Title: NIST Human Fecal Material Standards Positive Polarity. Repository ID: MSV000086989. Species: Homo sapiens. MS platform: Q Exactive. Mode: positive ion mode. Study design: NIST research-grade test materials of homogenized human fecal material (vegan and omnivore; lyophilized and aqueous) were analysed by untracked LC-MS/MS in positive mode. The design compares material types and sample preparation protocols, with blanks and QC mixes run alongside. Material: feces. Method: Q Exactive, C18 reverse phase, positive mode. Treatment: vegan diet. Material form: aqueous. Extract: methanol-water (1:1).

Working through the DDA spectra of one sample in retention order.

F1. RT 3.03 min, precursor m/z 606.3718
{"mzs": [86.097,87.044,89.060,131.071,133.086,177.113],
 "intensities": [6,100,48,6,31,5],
 "label": ["","C4H7O2+","C4H9O2+","C6H11O3+","C6H13O3+","C8H17O4+"]}
ID: C26H56NO14+; most likely C26H52O14 as [M+NH4]+. No structure assigned. Likely class: Carboxylic acids and derivatives. Confidence 0.98.
Candidates for C26H52O14 [M+NH4]+, with the chance of each: CC(=O)OCCOCCOCCOCCOCCOCCOCCOCCOCCOCCOCCOCCO (in silico), p=0.23 | something else, p=0.77

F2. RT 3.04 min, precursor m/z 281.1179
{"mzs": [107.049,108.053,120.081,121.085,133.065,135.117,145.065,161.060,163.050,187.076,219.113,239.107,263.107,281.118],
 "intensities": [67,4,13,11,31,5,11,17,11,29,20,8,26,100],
 "label": ["C7H7O+ loss of C11H10O2","","","","C9H9O+ loss of C9H8O2","","C10H9O+ loss of C8H8O2","C10H9O2+ loss of C8H8O","","C12H11O2+ loss of C6H6O","","C16H15O2+ loss of C2H2O","C18H15O2+ loss of H2O","C18H17O3+ precursor"]}
ID: Formula only (level 4): ion C18H17O3+; adduct uncertain.

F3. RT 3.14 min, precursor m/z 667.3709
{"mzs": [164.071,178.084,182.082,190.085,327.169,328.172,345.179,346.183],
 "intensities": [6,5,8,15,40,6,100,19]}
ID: Not annotated.

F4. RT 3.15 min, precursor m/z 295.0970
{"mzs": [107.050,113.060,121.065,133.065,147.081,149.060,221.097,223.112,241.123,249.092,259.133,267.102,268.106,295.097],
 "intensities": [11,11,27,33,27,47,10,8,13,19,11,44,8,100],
 "label": ["C7H7O+ loss of C11H8O3","C6H9O2+ loss of C12H6O2","C8H9O+ loss of C10H6O3","C9H9O+ loss of C9H6O3","C10H11O+ loss of C8H4O3","C9H9O2+ loss of C9H6O2","C16H13O+ loss of C2H2O3","C16H15O+ loss of C2O3","","C17H13O2+ loss of CH2O2","","C17H15O3+ loss of CO","","C18H15O4+ precursor"]}
ID: Composition C18H15O4+; not identified further. Confidence 1.00.

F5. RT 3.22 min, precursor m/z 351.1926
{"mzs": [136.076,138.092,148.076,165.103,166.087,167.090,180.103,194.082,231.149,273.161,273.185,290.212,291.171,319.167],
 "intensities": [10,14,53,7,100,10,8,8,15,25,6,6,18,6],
 "label": ["C8H10NO+","C8H12NO+","C9H10NO+","C9H13N2O+ loss of C9H14O4","C9H12NO2+ loss of C9H15NO3","","C10H14NO2+ loss of C8H13NO3","C10H12NO3+ loss of C8H15NO2","C14H19N2O+ loss of C4H8O4","C16H21N2O2+ loss of C2H6O3","","","C16H23N2O3+ loss of C2H4O2","C17H23N2O4+ loss of CH4O"]}
ID: Tentative composition C18H27N2O5+. Confidence 0.64.
